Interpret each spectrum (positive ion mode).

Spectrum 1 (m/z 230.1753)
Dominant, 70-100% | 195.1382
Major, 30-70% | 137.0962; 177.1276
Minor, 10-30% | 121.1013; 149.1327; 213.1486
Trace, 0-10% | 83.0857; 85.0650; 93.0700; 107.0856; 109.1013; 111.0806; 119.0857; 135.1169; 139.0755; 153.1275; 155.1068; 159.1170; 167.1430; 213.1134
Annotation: Ion C12H24NO3+, likely [M+NH4]+ of C12H20O3; structure open. Class: Lactones. Confidence 0.97. RT = 6.7 min.
Fragment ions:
- 213.1486 C12H21O3+ (loss of NH3)
- 195.1382 C12H19O2+ (loss of H2O + NH3)
- 177.1276 C12H17O+ (loss of 2 H2O + NH3)
- 159.1170 C12H15+ (loss of H9NO3)
- 153.1275 C10H17O+ (loss of C2H7NO2)
- 149.1327 C11H17+ (loss of CH7NO3)
- 137.0962 C9H13O+ (loss of C3H11NO2)
- 135.1169 C10H15+ (loss of C2H9NO3)
- 119.0857 C9H11+
- 111.0806 C7H11O+
- 109.1013 C8H13+

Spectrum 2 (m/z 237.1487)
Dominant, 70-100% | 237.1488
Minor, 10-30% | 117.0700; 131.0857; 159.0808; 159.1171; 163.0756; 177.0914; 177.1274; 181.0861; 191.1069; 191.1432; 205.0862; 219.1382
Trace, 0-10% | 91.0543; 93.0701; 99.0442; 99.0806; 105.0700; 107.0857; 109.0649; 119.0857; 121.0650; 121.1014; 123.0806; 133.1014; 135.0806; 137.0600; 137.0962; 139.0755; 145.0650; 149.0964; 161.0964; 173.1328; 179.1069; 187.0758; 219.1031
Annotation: The ion is C14H21O3+. Confidence 1.00. RT = 6.6 min.
Fragment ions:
- 237.1488 C14H21O3+ (precursor)
- 219.1382 C14H19O2+ (loss of H2O)
- 191.1432 C13H19O+ (loss of CH2O2)
- 191.1069 C12H15O2+ (loss of C2H6O)
- 181.0861 C10H13O3+ (loss of C4H8)
- 179.1069 C11H15O2+ (loss of C3H6O)
- 177.1274 C12H17O+ (loss of C2H4O2)
- 177.0914 C11H13O2+ (loss of C3H8O)
- 173.1328 C13H17+ (loss of CH2O2 + H2O)
- 163.0756 C10H11O2+ (loss of C4H10O)
- 161.0964 C11H13O+ (loss of C3H8O2)
- 159.1171 C12H15+ (loss of C2H6O3)
- 159.0808 C11H11O+ (loss of C3H10O2)
- 149.0964 C10H13O+ (loss of C4H8O2)
- 139.0755 C8H11O2+ (loss of C6H10O)
- 137.0962 C9H13O+
- 137.0600 C8H9O2+
- 135.0806 C9H11O+
- 131.0857 C10H11+
- 121.0650 C8H9O+
- 119.0857 C9H11+
- 117.0700 C9H9+
- 109.0649 C7H9O+
- 107.0857 C8H11+
- 105.0700 C8H9+
- 99.0806 C6H11O+
- 99.0442 C5H7O2+
- 93.0701 C7H9+
- 91.0543 C7H7+

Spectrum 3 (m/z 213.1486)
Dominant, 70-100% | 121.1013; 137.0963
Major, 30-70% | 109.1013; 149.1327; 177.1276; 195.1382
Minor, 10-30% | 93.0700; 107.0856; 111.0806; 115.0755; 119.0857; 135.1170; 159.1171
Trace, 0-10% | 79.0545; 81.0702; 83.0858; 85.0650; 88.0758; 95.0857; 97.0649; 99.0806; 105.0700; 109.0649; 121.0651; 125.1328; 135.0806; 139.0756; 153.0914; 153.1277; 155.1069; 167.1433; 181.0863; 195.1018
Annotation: Ion C12H21O3+, likely [M+H]+ of C12H20O3; structure open. Confidence 0.94. RT = 6.8 min.
Fragment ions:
- 195.1382 C12H19O2+ (loss of H2O)
- 177.1276 C12H17O+ (loss of 2 H2O)
- 167.1433 C11H19O+ (loss of CH2O2)
- 159.1171 C12H15+ (loss of 3 H2O)
- 155.1069 C9H15O2+ (loss of C3H6O)
- 153.1277 C10H17O+ (loss of C2H4O2)
- 153.0914 C9H13O2+ (loss of C3H8O)
- 149.1327 C11H17+ (loss of CH2O2 + H2O)
- 139.0756 C8H11O2+ (loss of C4H10O)
- 137.0963 C9H13O+ (loss of C3H8O2)
- 135.1170 C10H15+ (loss of C2H6O3)
- 135.0806 C9H11O+ (loss of C3H10O2)
- 119.0857 C9H11+ (loss of C3H10O3)
- 115.0755 C6H11O2+ (loss of C6H10O)
- 111.0806 C7H11O+
- 109.1013 C8H13+
- 107.0856 C8H11+
- 97.0649 C6H9O+
- 95.0857 C7H11+
- 93.0700 C7H9+
- 85.0650 C5H9O+
- 83.0858 C6H11+

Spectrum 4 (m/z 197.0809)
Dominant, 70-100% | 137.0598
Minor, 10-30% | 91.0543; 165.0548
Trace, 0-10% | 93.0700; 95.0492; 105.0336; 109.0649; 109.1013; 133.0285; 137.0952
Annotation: The ion is C10H13O4+. Confidence 1.00. RT = 6.6 min.
Fragment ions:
- 165.0548 C9H9O3+ (loss of CH4O)
- 137.0598 C8H9O2+ (loss of C2H4O2)
- 109.0649 C7H9O+ (loss of C3H4O3)
- 105.0336 C7H5O+ (loss of C3H8O3)
- 95.0492 C6H7O+
- 91.0543 C7H7+

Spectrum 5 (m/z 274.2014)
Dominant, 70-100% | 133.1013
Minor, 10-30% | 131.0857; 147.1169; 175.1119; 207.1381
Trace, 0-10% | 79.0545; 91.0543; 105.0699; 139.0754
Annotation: Tentative composition C14H28NO4+. Confidence 0.80. RT = 6.6 min.
Fragment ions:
- 207.1381 C13H19O2+ (loss of CH9NO2)
- 175.1119 C12H15O+ (loss of C2H13NO3)
- 147.1169 C11H15+
- 139.0754 C8H11O2+
- 131.0857 C10H11+
- 105.0699 C8H9+
- 91.0543 C7H7+

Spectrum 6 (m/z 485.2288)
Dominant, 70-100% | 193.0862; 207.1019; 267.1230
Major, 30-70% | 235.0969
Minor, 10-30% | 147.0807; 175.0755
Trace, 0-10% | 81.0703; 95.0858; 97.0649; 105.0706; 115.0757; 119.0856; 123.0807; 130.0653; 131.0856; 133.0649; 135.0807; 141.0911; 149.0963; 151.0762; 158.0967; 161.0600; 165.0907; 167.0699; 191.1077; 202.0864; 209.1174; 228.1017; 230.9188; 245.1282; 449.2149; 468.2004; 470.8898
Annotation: Formula only (level 4): ion C26H33N2O7+; adduct uncertain. RT = 6.7 min.
Fragment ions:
- 267.1230 C14H19O5+
- 235.0969 C13H15O4+
- 207.1019 C12H15O3+
- 193.0862 C11H13O3+
- 175.0755 C11H11O2+
- 165.0907 C10H13O2+
- 161.0600 C10H9O2+
- 158.0967 C11H12N+
- 147.0807 C10H11O+
- 135.0807 C9H11O+
- 133.0649 C9H9O+
- 130.0653 C9H8N+

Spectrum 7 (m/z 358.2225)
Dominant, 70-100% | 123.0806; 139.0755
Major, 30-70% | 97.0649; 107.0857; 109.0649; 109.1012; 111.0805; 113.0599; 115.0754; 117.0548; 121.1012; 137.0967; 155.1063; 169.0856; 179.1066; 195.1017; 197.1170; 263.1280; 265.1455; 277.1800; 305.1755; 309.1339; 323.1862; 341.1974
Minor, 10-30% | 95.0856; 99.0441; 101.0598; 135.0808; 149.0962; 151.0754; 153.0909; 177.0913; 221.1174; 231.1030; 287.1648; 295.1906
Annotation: The ion is C18H32NO6+. Confidence 1.00. RT = 6.8 min.
Fragment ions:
- 323.1862 C18H27O5+ (loss of H2O + NH3)
- 305.1755 C18H25O4+ (loss of 2 H2O + NH3)
- 295.1906 C17H27O4+ (loss of CH5NO2)
- 287.1648 C18H23O3+ (loss of H9NO3)
- 277.1800 C17H25O3+ (loss of CH7NO3)
- 263.1280 C15H19O4+ (loss of C3H13NO2)
- 197.1170 C11H17O3+
- 195.1017 C11H15O3+
- 179.1066 C11H15O2+
- 177.0913 C11H13O2+
- 169.0856 C9H13O3+
- 155.1063 C9H15O2+
- 153.0909 C9H13O2+
- 151.0754 C9H11O2+
- 149.0962 C10H13O+
- 139.0755 C8H11O2+
- 137.0967 C9H13O+
- 135.0808 C9H11O+
- 117.0548 C5H9O3+
- 115.0754 C6H11O2+
- 113.0599 C6H9O2+
- 111.0805 C7H11O+
- 109.1012 C8H13+
- 109.0649 C7H9O+
- 107.0857 C8H11+
- 101.0598 C5H9O2+
- 99.0441 C5H7O2+
- 97.0649 C6H9O+
- 95.0856 C7H11+

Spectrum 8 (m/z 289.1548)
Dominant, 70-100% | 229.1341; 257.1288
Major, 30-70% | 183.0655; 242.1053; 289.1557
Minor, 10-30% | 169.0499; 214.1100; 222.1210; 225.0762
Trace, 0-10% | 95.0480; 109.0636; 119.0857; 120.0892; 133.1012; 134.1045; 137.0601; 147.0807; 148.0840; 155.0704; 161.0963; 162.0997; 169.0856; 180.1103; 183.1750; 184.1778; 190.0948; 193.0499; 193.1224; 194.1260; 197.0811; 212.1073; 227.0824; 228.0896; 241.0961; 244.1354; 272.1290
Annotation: Ion C16H21N2O3+, likely [M+H]+ of C16H20N2O3; structure open. Confidence 0.90. RT = 6.7 min.
Fragment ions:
- 289.1557 C16H21N2O3+ (precursor)
- 272.1290 C16H18NO3+ (loss of NH3)
- 257.1288 C15H17N2O2+ (loss of CH4O)
- 242.1053 C14H14N2O2+•
- 229.1341 C14H17N2O+ (loss of C2H4O2)
- 214.1100 C13H14N2O+•
- 212.1073 C14H14NO+ (loss of C2H7NO2)
- 155.0704 C8H11O3+
- 147.0807 C10H11O+
- 137.0601 C8H9O2+

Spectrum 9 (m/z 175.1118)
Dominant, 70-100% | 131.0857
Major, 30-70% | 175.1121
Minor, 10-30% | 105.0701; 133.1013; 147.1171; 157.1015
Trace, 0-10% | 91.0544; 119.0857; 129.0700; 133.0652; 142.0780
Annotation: The ion is C12H15O+. Confidence 1.00. Possibly an in-source product of scan 5. RT = 6.6 min.
Fragment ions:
- 175.1121 C12H15O+ (precursor)
- 157.1015 C12H13+ (loss of H2O)
- 147.1171 C11H15+ (loss of CO)
- 131.0857 C10H11+ (loss of C2H4O)
- 129.0700 C10H9+ (loss of C2H6O)
- 119.0857 C9H11+ (loss of C3H4O)
- 105.0701 C8H9+ (loss of C4H6O)
- 91.0544 C7H7+ (loss of C5H8O)

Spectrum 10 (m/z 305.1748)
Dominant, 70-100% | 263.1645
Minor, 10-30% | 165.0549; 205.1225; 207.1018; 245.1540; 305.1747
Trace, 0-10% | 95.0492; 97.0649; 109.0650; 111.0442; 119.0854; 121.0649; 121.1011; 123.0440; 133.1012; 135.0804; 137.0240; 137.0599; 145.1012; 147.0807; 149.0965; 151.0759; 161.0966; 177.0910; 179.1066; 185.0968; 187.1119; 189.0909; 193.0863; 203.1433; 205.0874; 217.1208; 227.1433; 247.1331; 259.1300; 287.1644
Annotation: The ion is C18H25O4+. Confidence 1.00. RT = 6.7 min.
Fragment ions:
- 305.1747 C18H25O4+ (precursor)
- 287.1644 C18H23O3+ (loss of H2O)
- 263.1645 C16H23O3+ (loss of C2H2O)
- 247.1331 C15H19O3+ (loss of C3H6O)
- 245.1540 C16H21O2+ (loss of C2H4O2)
- 227.1433 C16H19O+ (loss of C2H6O3)
- 207.1018 C12H15O3+ (loss of C6H10O)
- 205.1225 C13H17O2+
- 203.1433 C14H19O+
- 193.0863 C11H13O3+
- 189.0909 C12H13O2+
- 187.1119 C13H15O+
- 165.0549 C9H9O3+
- 161.0966 C11H13O+
- 149.0965 C10H13O+
- 147.0807 C10H11O+
- 109.0650 C7H9O+
- 97.0649 C6H9O+
- 95.0492 C6H7O+

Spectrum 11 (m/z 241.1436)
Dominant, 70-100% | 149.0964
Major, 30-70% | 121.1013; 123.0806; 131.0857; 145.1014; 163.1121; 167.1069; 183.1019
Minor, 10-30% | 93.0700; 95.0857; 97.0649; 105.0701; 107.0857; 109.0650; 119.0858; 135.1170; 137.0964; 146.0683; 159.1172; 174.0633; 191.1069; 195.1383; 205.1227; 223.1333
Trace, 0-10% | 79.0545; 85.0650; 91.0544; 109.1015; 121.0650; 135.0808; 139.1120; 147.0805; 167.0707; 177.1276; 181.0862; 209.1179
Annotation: Ion C13H21O4+, likely [M+H]+ of C13H20O4; structure open. Confidence 0.91. RT = 6.7 min.
Fragment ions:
- 223.1333 C13H19O3+ (loss of H2O)
- 209.1179 C12H17O3+ (loss of CH4O)
- 205.1227 C13H17O2+ (loss of 2 H2O)
- 195.1383 C12H19O2+ (loss of CH2O2)
- 191.1069 C12H15O2+ (loss of CH6O2)
- 183.1019 C10H15O3+ (loss of C3H6O)
- 181.0862 C10H13O3+ (loss of C3H8O)
- 177.1276 C12H17O+ (loss of CH2O2 + H2O)
- 167.1069 C10H15O2+ (loss of C3H6O2)
- 167.0707 C9H11O3+ (loss of C4H10O)
- 163.1121 C11H15O+ (loss of C2H6O3)
- 159.1172 C12H15+ (loss of CH6O4)
- 149.0964 C10H13O+ (loss of C3H8O3)
- 147.0805 C10H11O+ (loss of C3H10O3)
- 145.1014 C11H13+ (loss of C2H8O4)
- 139.1120 C9H15O+
- 137.0964 C9H13O+
- 135.1170 C10H15+
- 135.0808 C9H11O+
- 131.0857 C10H11+
- 121.0650 C8H9O+
- 119.0858 C9H11+
- 109.1015 C8H13+
- 109.0650 C7H9O+
- 107.0857 C8H11+
- 105.0701 C8H9+
- 97.0649 C6H9O+
- 95.0857 C7H11+
- 93.0700 C7H9+
- 91.0544 C7H7+
- 85.0650 C5H9O+
- 79.0545 C6H7+

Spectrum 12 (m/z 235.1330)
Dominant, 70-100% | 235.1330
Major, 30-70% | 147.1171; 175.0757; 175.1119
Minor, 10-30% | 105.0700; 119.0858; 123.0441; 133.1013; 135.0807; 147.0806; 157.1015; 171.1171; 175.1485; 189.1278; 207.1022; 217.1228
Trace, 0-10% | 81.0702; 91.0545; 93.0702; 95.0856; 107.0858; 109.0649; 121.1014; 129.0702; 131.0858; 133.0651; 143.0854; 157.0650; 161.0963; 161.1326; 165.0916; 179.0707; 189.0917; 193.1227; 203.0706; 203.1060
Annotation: The ion is C14H19O3+. Confidence 1.00. RT = 6.7 min.
Fragment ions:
- 235.1330 C14H19O3+ (precursor)
- 217.1228 C14H17O2+ (loss of H2O)
- 207.1022 C12H15O3+ (loss of C2H4)
- 203.1060 C13H15O2+ (loss of CH4O)
- 193.1227 C12H17O2+ (loss of C2H2O)
- 189.1278 C13H17O+ (loss of CH2O2)
- 189.0917 C12H13O2+ (loss of C2H6O)
- 179.0707 C10H11O3+ (loss of C4H8)
- 175.1119 C12H15O+ (loss of C2H4O2)
- 175.0757 C11H11O2+ (loss of C3H8O)
- 171.1171 C13H15+ (loss of CH2O2 + H2O)
- 165.0916 C10H13O2+ (loss of C4H6O)
- 161.1326 C12H17+ (loss of C2H2O3)
- 161.0963 C11H13O+ (loss of C3H6O2)
- 157.1015 C12H13+ (loss of C2H6O3)
- 157.0650 C11H9O+ (loss of C3H10O2)
- 147.1171 C11H15+ (loss of C3H4O3)
- 147.0806 C10H11O+ (loss of C4H8O2)
- 143.0854 C11H11+ (loss of C3H8O3)
- 135.0807 C9H11O+
- 133.0651 C9H9O+
- 131.0858 C10H11+
- 129.0702 C10H9+
- 123.0441 C7H7O2+
- 119.0858 C9H11+
- 109.0649 C7H9O+
- 107.0858 C8H11+
- 105.0700 C8H9+
- 95.0856 C7H11+
- 93.0702 C7H9+
- 91.0545 C7H7+
- 81.0702 C6H9+

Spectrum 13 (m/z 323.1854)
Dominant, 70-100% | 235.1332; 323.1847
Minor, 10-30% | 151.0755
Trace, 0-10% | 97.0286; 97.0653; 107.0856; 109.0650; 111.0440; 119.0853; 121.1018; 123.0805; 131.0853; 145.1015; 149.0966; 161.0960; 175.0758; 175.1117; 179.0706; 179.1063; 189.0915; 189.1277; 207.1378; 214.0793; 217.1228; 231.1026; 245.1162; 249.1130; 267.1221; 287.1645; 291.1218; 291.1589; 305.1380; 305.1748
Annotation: The ion is C18H27O5+. Confidence 1.00. RT = 6.6 min.
Fragment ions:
- 323.1847 C18H27O5+ (precursor)
- 305.1748 C18H25O4+ (loss of H2O)
- 235.1332 C14H19O3+ (loss of C4H8O2)
- 217.1228 C14H17O2+
- 207.1378 C13H19O2+
- 189.1277 C13H17O+
- 179.0706 C10H11O3+
- 175.1117 C12H15O+
- 151.0755 C9H11O2+
- 97.0286 C5H5O2+

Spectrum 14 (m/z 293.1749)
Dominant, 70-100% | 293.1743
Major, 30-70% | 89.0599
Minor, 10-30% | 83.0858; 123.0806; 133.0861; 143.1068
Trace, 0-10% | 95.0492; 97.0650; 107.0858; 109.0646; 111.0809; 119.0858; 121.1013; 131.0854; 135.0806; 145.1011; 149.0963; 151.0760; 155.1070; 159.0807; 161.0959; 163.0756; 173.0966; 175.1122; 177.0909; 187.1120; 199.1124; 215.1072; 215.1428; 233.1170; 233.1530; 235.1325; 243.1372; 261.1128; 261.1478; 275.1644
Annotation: The ion is C17H25O4+. Confidence 1.00. RT = 6.7 min.
Fragment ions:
- 293.1743 C17H25O4+ (precursor)
- 275.1644 C17H23O3+ (loss of H2O)
- 261.1478 C16H21O3+ (loss of CH4O)
- 235.1325 C14H19O3+ (loss of C3H6O)
- 233.1530 C15H21O2+ (loss of C2H4O2)
- 233.1170 C14H17O3+ (loss of C3H8O)
- 215.1428 C15H19O+ (loss of C2H6O3)
- 215.1072 C14H15O2+ (loss of C3H10O2)
- 199.1124 C14H15O+ (loss of C3H10O3)
- 187.1120 C13H15O+
- 177.0909 C11H13O2+
- 175.1122 C12H15O+
- 173.0966 C12H13O+
- 163.0756 C10H11O2+
- 161.0959 C11H13O+
- 159.0807 C11H11O+
- 155.1070 C9H15O2+
- 151.0760 C9H11O2+
- 149.0963 C10H13O+
- 145.1011 C11H13+
- 143.1068 C8H15O2+
- 135.0806 C9H11O+
- 131.0854 C10H11+
- 119.0858 C9H11+
- 111.0809 C7H11O+
- 109.0646 C7H9O+
- 107.0858 C8H11+
- 97.0650 C6H9O+
- 95.0492 C6H7O+
- 83.0858 C6H11+

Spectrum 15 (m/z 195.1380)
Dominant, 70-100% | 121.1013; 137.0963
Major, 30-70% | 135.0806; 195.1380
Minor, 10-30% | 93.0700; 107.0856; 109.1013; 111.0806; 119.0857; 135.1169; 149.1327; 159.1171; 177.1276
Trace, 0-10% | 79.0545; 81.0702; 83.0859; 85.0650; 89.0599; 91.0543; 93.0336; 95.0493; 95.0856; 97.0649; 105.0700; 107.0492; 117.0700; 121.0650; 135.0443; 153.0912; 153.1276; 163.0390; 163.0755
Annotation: The ion is C12H19O2+. Confidence 1.00. RT = 6.8 min.
Fragment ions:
- 195.1380 C12H19O2+ (precursor)
- 177.1276 C12H17O+ (loss of H2O)
- 159.1171 C12H15+ (loss of 2 H2O)
- 149.1327 C11H17+ (loss of CH2O2)
- 137.0963 C9H13O+ (loss of C3H6O)
- 135.1169 C10H15+ (loss of C2H4O2)
- 135.0806 C9H11O+ (loss of C3H8O)
- 119.0857 C9H11+ (loss of C3H8O2)
- 117.0700 C9H9+ (loss of C3H10O2)
- 111.0806 C7H11O+ (loss of C5H8O)
- 109.1013 C8H13+ (loss of C4H6O2)
- 107.0856 C8H11+ (loss of C4H8O2)
- 95.0856 C7H11+
- 93.0700 C7H9+
- 93.0336 C6H5O+
- 91.0543 C7H7+
- 85.0650 C5H9O+
- 79.0545 C6H7+

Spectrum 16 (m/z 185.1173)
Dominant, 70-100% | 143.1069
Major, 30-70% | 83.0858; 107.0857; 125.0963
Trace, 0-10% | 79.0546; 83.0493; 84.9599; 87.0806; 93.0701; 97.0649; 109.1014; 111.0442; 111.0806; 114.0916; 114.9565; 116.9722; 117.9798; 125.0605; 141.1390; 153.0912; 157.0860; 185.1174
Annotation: The ion is C10H17O3+. Confidence 0.99. RT = 6.7 min.
Fragment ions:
- 185.1174 C10H17O3+ (precursor)
- 143.1069 C8H15O2+ (loss of C2H2O)
- 125.0963 C8H13O+ (loss of C2H4O2)
- 111.0806 C7H11O+ (loss of C3H6O2)
- 111.0442 C6H7O2+ (loss of C4H10O)
- 107.0857 C8H11+ (loss of C2H6O3)
- 83.0858 C6H11+

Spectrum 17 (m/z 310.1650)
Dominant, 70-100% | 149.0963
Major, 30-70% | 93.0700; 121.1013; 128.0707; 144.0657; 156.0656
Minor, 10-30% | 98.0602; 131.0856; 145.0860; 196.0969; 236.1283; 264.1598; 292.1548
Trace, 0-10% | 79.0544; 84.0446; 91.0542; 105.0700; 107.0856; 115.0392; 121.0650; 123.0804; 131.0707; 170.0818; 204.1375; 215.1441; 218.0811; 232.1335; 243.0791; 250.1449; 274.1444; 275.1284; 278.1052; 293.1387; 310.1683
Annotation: The ion is C16H24NO5+. Confidence 1.00. RT = 6.6 min.
Fragment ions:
- 310.1683 C16H24NO5+ (precursor)
- 292.1548 C16H22NO4+ (loss of H2O)
- 264.1598 C15H22NO3+ (loss of CH2O2)
- 236.1283 C13H18NO3+ (loss of C3H6O2)
- 232.1335 C14H18NO2+ (loss of C2H6O3)
- 196.0969 C10H14NO3+
- 156.0656 C7H10NO3+
- 149.0963 C10H13O+
- 145.0860 C7H13O3+
- 144.0657 C6H10NO3+
- 131.0856 C10H11+
- 131.0707 C6H11O3+
- 128.0707 C6H10NO2+
- 121.0650 C8H9O+
- 107.0856 C8H11+
- 98.0602 C5H8NO+
- 93.0700 C7H9+
- 84.0446 C4H6NO+

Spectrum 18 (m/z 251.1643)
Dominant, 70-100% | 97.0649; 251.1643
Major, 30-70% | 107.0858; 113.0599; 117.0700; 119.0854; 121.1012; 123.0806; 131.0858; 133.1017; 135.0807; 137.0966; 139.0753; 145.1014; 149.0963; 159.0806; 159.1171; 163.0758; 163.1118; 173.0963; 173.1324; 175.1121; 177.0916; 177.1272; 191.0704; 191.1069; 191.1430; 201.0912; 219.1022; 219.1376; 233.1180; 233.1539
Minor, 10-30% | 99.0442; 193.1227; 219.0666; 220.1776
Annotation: Ion C15H23O3+, likely [M+H]+ of C15H22O3; structure open. Confidence 0.92. RT = 6.6 min.
Fragment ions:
- 251.1643 C15H23O3+ (precursor)
- 233.1539 C15H21O2+ (loss of H2O)
- 219.1376 C14H19O2+ (loss of CH4O)
- 193.1227 C12H17O2+ (loss of C3H6O)
- 191.1430 C13H19O+ (loss of C2H4O2)
- 191.1069 C12H15O2+ (loss of C3H8O)
- 177.1272 C12H17O+ (loss of C3H6O2)
- 177.0916 C11H13O2+ (loss of C4H10O)
- 175.1121 C12H15O+ (loss of C3H8O2)
- 173.1324 C13H17+ (loss of C2H6O3)
- 173.0963 C12H13O+ (loss of C3H10O2)
- 163.1118 C11H15O+ (loss of C4H8O2)
- 163.0758 C10H11O2+ (loss of C5H12O)
- 159.1171 C12H15+ (loss of C3H8O3)
- 149.0963 C10H13O+
- 145.1014 C11H13+
- 139.0753 C8H11O2+
- 137.0966 C9H13O+
- 135.0807 C9H11O+
- 131.0858 C10H11+
- 119.0854 C9H11+
- 117.0700 C9H9+
- 113.0599 C6H9O2+
- 107.0858 C8H11+
- 99.0442 C5H7O2+
- 97.0649 C6H9O+

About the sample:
Organism or sample type: Pseudo-nitzschia cuspidata
MS platform: Q Exactive
Study design: Cultures of the diatom Pseudo-nitzschia cuspidata treated with jasmonic acid were analysed by LC-MS on a Q Exactive, alongside domoic acid and related standards, blanks and QC runs.
Sample metadata: treatment: jasmonic acid; method: Q Exactive
Dataset: 220420 PcuspJA EnvMetabOrbi
Accession: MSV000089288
